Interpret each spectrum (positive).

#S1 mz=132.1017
#1 86.0956 [645] C5H12N+ (loss of CH2O2)
#2 113.0208 [157]
#3 116.0716 [157] C5H10NO2+ (loss of CH4)
#4 132.1020 [999] C6H14NO2+ precursor
-> Ion C6H14NO2+, likely [M+H]+ of C6H13NO2; structure open. Class: Carboxylic acids and derivatives. RT 119 s.
Ranked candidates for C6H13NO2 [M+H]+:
Leucine, CC(C)CC(N)C(=O)O 29%
Isoleucine, CCC(C)C(N)C(=O)O 4%
other 67%

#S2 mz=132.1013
#1 86.0970 [415] C5H12N+ (loss of CH2O2)
#2 87.0447 [219] C4H7O2+ (loss of C2H7N)
#3 122.0234 [155]
#4 132.1012 [999] C6H14NO2+ precursor
-> Ion C6H14NO2+, likely [M+H]+ of C6H13NO2; structure open. Class: Carboxylic acids and derivatives. RT 260 s.
Ranked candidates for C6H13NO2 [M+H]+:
2-(ethylamino)-2-methylpropanoic acid, CCNC(C)(C)C(=O)O 10%
2-(dimethylamino)-2-methylpropanoic acid, CN(C)C(C)(C)C(=O)O 5%
Isoleucine, CCC(C)C(N)C(=O)O 4%
Leucine, CC(C)CC(N)C(=O)O 4%
other 77%

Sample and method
Acquired on: maXis
Sample: run type: blank
Title: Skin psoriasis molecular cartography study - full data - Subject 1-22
